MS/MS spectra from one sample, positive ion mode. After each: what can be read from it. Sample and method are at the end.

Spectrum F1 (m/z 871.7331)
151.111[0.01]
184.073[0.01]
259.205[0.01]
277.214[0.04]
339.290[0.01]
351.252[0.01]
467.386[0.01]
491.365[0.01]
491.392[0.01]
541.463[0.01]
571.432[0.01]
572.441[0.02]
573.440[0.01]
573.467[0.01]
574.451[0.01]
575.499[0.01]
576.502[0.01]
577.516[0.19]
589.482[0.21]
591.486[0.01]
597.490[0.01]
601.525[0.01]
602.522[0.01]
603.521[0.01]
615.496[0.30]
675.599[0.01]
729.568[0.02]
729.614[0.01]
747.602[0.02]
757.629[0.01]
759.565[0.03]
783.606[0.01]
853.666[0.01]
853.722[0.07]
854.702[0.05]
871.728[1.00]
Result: Not annotated. Retention 8.7 min.

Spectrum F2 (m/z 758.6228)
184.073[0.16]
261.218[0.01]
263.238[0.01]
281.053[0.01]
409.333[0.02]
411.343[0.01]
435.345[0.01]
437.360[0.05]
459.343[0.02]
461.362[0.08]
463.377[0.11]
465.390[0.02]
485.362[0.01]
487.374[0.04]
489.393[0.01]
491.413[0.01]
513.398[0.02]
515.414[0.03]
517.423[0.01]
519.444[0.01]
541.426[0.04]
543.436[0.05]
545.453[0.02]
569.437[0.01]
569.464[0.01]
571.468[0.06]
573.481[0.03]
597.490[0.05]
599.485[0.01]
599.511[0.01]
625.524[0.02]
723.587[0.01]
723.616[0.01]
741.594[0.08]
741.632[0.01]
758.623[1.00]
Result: The ion is best explained as C47H84NO6+. Retention 8.8 min.
Peak assignments: m/z 184.073 C9H12O4+• | m/z 263.238 C18H31O+ | m/z 435.345 C27H47O4+ | m/z 437.360 C27H49O4+ | m/z 461.362 C29H49O4+ | m/z 463.377 C29H51O4+ | m/z 485.362 C31H49O4+ | m/z 489.393 C31H53O4+ | m/z 517.423 C33H57O4+ | m/z 541.426 C35H57O4+ | m/z 545.453 C35H61O4+ | m/z 571.468 C37H63O4+ | m/z 597.490 C39H65O4+ | m/z 758.623 precursor

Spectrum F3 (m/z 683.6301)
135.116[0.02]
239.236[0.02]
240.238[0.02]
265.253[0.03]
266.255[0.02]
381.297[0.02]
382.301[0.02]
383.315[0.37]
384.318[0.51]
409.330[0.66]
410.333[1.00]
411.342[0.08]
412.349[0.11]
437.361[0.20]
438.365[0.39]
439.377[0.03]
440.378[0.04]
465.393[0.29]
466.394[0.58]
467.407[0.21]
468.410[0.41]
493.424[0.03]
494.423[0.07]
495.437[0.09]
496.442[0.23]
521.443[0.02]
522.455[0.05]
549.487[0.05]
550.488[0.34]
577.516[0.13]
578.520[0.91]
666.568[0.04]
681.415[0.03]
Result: No annotation. Retention 8.8 min.

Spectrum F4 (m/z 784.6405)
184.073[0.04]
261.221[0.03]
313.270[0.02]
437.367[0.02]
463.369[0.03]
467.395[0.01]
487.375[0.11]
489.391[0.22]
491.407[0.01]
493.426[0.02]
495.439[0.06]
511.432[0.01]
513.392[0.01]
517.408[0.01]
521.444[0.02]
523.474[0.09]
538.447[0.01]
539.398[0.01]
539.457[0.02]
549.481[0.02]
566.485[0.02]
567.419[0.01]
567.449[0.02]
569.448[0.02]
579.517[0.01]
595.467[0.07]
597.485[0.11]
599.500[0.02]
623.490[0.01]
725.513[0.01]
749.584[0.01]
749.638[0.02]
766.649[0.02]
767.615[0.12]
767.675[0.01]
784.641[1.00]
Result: [M+NH4]+ of TG 46:6, C49H82O6 (rule-based lipid annotation). Only the total of carbons and double bonds is known. Retention 8.9 min.
Peak assignments: m/z 261.221 C18H29O+ | m/z 487.375 C31H51O4+ | m/z 489.391 C31H53O4+ | m/z 491.407 C31H55O4+ | m/z 493.426 C31H57O4+ | m/z 495.439 C31H59O4+ | m/z 513.392 C33H53O4+ | m/z 523.474 C33H63O4+ | m/z 538.447 C32H60NO5+ | m/z 579.517 C40H67O2+ | m/z 597.485 C39H65O4+ | m/z 599.500 C39H67O4+ | m/z 767.615 C49H83O6+ loss of NH3 | m/z 784.641 precursor

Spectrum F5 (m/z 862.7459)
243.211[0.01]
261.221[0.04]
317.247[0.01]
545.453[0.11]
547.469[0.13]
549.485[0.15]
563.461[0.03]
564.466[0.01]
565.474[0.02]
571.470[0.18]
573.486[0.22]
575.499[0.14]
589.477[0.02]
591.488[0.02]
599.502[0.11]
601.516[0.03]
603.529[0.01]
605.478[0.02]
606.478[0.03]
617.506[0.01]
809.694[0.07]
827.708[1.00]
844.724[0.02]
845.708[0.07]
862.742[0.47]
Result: Ion C53H100NO7+, likely [M+NH4]+ of C53H96O7; structure open. Retention 8.9 min.
Peak assignments: m/z 545.453 C35H61O4+ | m/z 547.469 C35H63O4+ | m/z 549.485 C35H65O4+ | m/z 573.486 C37H65O4+ | m/z 827.708 C53H95O6+ loss of H2O + NH3 | m/z 862.742 precursor

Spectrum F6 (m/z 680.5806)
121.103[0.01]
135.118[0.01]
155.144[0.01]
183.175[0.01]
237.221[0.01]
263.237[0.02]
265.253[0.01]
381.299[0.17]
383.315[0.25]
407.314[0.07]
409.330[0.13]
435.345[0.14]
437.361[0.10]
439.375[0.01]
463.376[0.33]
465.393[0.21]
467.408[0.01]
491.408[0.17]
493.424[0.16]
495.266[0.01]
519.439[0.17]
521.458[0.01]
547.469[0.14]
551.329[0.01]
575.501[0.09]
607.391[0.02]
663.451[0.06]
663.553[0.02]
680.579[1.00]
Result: [M+NH4]+ of TG 38:2, C41H74O6 (rule-based lipid annotation). Only the total of carbons and double bonds is known. Retention 8.4 min.
Peak assignments: m/z 263.237 C18H31O+ | m/z 381.299 C23H41O4+ | m/z 383.315 C23H43O4+ | m/z 407.314 C25H43O4+ | m/z 409.330 C25H45O4+ | m/z 435.345 C27H47O4+ | m/z 437.361 C27H49O4+ | m/z 463.376 C29H51O4+ | m/z 465.393 C29H53O4+ | m/z 491.408 C31H55O4+ | m/z 493.424 C31H57O4+ | m/z 519.439 C33H59O4+ | m/z 547.469 C35H63O4+ | m/z 575.501 C37H67O4+ | m/z 663.553 C41H75O6+ loss of NH3 | m/z 680.579 precursor

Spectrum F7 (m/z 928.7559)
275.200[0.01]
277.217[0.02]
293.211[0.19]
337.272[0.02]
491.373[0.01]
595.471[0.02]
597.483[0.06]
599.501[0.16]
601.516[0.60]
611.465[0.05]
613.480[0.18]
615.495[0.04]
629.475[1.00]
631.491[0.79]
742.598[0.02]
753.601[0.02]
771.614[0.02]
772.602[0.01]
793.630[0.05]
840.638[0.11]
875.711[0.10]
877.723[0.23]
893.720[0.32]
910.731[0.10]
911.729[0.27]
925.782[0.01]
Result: The ion is C55H103NNaO8+. Another ion of the same compound would help confirm this. Retention 8.7 min.
Peak assignments: m/z 293.211 C18H29O3+ | m/z 597.483 C37H66NaO4+ | m/z 611.465 C37H64NaO5+ | m/z 613.480 C37H66NaO5+ | m/z 629.475 C37H66NaO6+ | m/z 911.729 C55H100NaO8+ loss of NH3

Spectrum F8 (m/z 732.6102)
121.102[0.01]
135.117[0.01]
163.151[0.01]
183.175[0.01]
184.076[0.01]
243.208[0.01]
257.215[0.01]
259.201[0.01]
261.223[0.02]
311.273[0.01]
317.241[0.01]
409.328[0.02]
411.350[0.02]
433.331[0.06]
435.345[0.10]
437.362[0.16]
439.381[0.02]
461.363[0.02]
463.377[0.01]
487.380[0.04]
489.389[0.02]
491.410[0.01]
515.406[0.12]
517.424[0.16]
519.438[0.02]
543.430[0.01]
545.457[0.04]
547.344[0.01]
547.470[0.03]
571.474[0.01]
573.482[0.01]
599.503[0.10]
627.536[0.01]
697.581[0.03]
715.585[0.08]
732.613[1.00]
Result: triacylglycerol; TG 42:4; C45H78O6; [M+NH4]+. Sum composition; the individual chains are not resolved. Retention 8.7 min.
Peak assignments: m/z 121.102 C9H13+ | m/z 135.117 C10H15+ | m/z 411.350 C28H45NO+• | m/z 433.331 C27H45O4+ | m/z 435.345 C27H47O4+ | m/z 437.362 C27H49O4+ | m/z 439.381 C30H49NO+• | m/z 461.363 C29H49O4+ | m/z 463.377 C29H51O4+ | m/z 487.380 C31H51O4+ | m/z 491.410 C31H55O4+ | m/z 515.406 C33H55O4+ | m/z 517.424 C33H57O4+ | m/z 519.438 C33H59O4+ | m/z 545.457 C35H61O4+ | m/z 547.470 C35H63O4+ | m/z 571.474 C37H63O4+ | m/z 599.503 C39H67O4+ | m/z 627.536 C41H71O4+ | m/z 715.585 C45H79O6+ loss of NH3 | m/z 732.613 precursor

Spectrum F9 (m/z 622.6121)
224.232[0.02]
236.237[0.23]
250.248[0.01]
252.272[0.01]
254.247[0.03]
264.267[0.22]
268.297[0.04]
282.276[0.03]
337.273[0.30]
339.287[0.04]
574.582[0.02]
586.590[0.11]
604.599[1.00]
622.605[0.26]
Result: The ion is C40H80NO3+. Retention 8.5 min.
Peak assignments: m/z 236.237 C16H30N+ | m/z 264.267 C18H34N+ | m/z 337.273 C21H37O3+ | m/z 586.590 C40H76NO+ loss of 2 H2O | m/z 604.599 C40H78NO2+ loss of H2O

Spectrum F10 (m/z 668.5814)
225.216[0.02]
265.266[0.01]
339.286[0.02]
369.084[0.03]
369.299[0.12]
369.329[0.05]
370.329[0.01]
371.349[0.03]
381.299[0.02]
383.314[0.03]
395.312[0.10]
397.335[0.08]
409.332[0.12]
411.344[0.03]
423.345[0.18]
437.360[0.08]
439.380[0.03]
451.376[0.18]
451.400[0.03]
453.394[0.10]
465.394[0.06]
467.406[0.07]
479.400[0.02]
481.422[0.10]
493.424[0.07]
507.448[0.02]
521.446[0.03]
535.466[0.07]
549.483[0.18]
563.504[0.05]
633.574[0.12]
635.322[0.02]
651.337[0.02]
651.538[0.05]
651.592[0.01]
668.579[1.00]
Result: Lipid: TG 37:1 (C40H74O6, [M+NH4]+). Sum composition; the individual chains are not resolved. Retention 8.6 min.
Peak assignments: m/z 369.299 C22H41O4+ | m/z 381.299 C23H41O4+ | m/z 383.314 C23H43O4+ | m/z 409.332 C25H45O4+ | m/z 423.345 C26H47O4+ | m/z 437.360 C27H49O4+ | m/z 439.380 C27H51O4+ | m/z 451.376 C28H51O4+ | m/z 453.394 C28H53O4+ | m/z 465.394 C29H53O4+ | m/z 479.400 C29H53NO4+• | m/z 481.422 C30H57O4+ | m/z 493.424 C31H57O4+ | m/z 521.446 C32H59NO4+• | m/z 563.504 C36H67O4+ | m/z 668.579 precursor

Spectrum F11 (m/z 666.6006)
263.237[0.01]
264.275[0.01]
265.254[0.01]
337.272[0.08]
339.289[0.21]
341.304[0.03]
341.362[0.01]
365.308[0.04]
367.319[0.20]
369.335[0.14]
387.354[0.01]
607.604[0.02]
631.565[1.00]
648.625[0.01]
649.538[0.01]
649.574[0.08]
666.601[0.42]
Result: DG 38:2, C41H76O5, [M+NH4]+; diacylglycerol by its class-specific fragments. Only the total of carbons and double bonds is known. Retention 8.5 min.
Peak assignments: m/z 337.272 C21H37O3+ | m/z 339.289 C21H39O3+ | m/z 367.319 C23H43O3+ | m/z 369.335 C23H45O3+ | m/z 631.565 C41H75O4+ loss of H2O + NH3 | m/z 649.574 C41H77O5+ loss of NH3 | m/z 666.601 precursor

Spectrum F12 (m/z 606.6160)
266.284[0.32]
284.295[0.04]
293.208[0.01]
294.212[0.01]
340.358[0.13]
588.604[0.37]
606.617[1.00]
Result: The ion is C40H80NO2+. Retention 8.5 min.
Peak assignments: m/z 266.284 C18H36N+ | m/z 284.295 C18H38NO+ | m/z 340.358 C22H46NO+ | m/z 588.604 C40H78NO+ loss of H2O | m/z 606.617 precursor

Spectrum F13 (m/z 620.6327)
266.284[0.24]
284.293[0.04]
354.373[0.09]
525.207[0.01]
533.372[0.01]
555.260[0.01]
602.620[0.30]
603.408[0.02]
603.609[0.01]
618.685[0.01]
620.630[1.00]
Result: The ion is C41H82NO2+. Retention 8.8 min.
Peak assignments: m/z 266.284 C18H36N+ | m/z 284.293 C18H38NO+ | m/z 354.373 C23H48NO+ | m/z 602.620 C41H80NO+ loss of H2O | m/z 620.630 precursor

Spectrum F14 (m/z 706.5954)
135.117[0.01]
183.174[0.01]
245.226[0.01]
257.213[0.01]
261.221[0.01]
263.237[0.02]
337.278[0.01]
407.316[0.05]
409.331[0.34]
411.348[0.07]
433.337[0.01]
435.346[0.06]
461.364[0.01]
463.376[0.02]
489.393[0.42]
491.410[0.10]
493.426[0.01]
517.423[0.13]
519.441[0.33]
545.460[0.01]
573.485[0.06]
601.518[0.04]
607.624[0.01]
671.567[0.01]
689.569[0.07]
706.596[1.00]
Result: triacylglycerol; TG 40:3; C43H76O6; [M+NH4]+. Retention 8.5 min.
Peak assignments: m/z 263.237 C18H31O+ | m/z 407.316 C25H43O4+ | m/z 409.331 C25H45O4+ | m/z 411.348 C25H47O4+ | m/z 435.346 C27H47O4+ | m/z 463.376 C29H51O4+ | m/z 489.393 C31H53O4+ | m/z 491.410 C31H55O4+ | m/z 517.423 C33H57O4+ | m/z 519.441 C33H59O4+ | m/z 573.485 C37H65O4+ | m/z 601.518 C39H69O4+ | m/z 689.569 C43H77O6+ loss of NH3 | m/z 706.596 precursor

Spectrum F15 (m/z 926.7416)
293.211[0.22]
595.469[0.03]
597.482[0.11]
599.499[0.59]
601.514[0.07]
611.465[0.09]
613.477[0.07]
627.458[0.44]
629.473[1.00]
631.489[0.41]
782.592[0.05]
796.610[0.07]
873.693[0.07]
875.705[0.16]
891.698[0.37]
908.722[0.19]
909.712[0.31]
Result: The ion is C55H101NNaO8+. Another ion of the same compound would help confirm this. Retention 8.5 min.
Peak assignments: m/z 293.211 C18H29O3+ | m/z 597.482 C37H66NaO4+ | m/z 599.499 C37H68NaO4+ | m/z 601.514 C37H70NaO4+ | m/z 611.465 C37H64NaO5+ | m/z 613.477 C37H66NaO5+ | m/z 627.458 C37H64NaO6+ | m/z 629.473 C37H66NaO6+ | m/z 782.592 C46H81NNaO7+ | m/z 796.610 C47H83NNaO7+ | m/z 909.712 C55H98NaO8+ loss of NH3

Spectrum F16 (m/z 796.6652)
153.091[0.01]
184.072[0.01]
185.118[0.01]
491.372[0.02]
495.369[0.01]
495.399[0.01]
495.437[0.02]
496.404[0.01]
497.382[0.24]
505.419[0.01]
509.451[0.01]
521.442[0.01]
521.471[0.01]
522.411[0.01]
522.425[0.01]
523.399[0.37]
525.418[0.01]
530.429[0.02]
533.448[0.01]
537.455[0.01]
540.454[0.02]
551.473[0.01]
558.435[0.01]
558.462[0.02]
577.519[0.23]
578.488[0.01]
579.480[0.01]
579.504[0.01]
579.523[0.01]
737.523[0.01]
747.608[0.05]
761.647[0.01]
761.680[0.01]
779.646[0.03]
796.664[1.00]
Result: Ion C47H90NO8+, likely [M+NH4]+ of C47H86O8; structure open. Retention 8.6 min.
Peak assignments: m/z 497.382 C29H53O6+ | m/z 523.399 C31H55O6+ | m/z 577.519 C37H69O4+ | m/z 796.664 precursor
Candidates for C47H86O8 [M+NH4]+, with the chance of each: CCCCCCCCC=CCCCCCCCC(=O)OCC(COC(=O)CCCCCCCCCCCCCCC)OC(=O)CCCCCCCC(=O)OC (in silico) (10%) | CCCCCCCCC=CCCCCCCCC(=O)OC(COC(=O)CCCCCCCCCCCCCCC)COC(=O)CCCCCCCC(=O)OC (in silico) (8%) | none of these (82%)

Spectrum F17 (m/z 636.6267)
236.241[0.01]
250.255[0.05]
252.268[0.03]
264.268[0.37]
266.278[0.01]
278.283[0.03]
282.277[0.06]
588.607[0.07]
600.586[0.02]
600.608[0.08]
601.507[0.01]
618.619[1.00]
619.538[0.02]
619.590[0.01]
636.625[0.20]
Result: [M+H]+ of Cer 18:1;O2/23:0, C41H81NO3 (rule-based lipid annotation). Double-bond positions are not determined. Retention 8.6 min.
Peak assignments: m/z 264.268 C18H34N+ | m/z 588.607 C40H78NO+ loss of CH4O2 | m/z 600.608 C41H78NO+ loss of 2 H2O | m/z 618.619 C41H80NO2+ loss of H2O | m/z 636.625 precursor

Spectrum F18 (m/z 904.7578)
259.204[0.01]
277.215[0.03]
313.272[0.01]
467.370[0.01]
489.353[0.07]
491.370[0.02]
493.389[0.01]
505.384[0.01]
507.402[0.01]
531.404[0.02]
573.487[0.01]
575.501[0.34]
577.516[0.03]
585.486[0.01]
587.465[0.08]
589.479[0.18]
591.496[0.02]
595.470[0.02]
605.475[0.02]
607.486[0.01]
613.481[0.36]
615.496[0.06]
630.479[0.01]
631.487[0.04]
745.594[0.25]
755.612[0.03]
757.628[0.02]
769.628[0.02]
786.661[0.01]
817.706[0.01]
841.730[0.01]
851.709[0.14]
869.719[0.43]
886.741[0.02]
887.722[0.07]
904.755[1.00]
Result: Ion C55H102NO8+, likely [M+NH4]+ of C55H98O8; structure open. Class: Glycerolipids. Retention 8.5 min.
Peak assignments: m/z 277.215 C18H29O2+ | m/z 489.353 C37H45+ | m/z 575.501 C37H67O4+ | m/z 577.516 C37H69O4+ | m/z 587.465 C37H63O5+ | m/z 589.479 C37H65O5+ | m/z 605.475 C37H65O6+ | m/z 615.496 C39H67O5+ | m/z 745.594 C46H81O7+ | m/z 851.709 C55H95O6+ loss of 2 H2O + NH3 | m/z 869.719 C55H97O7+ loss of H2O + NH3 | m/z 904.755 precursor

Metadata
Source: Homo sapiens
Study design: Study of how chronic exercise training and an acute exercise session affect metabolic risk factors and adipose tissue in overweight adults. Adipose tissue was sampled before and one hour after a 1 h exercise session. Pooled plasma, lipid standards and experiment pools serve as controls.
Method: QTOF positive mode
Treatment: before acute exercise
Material: subcutaneous adipose tissue
Study: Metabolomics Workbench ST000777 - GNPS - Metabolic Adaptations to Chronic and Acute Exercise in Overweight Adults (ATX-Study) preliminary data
Tags: Metabolomics Workbench, ST000777, MS analysis
Accession: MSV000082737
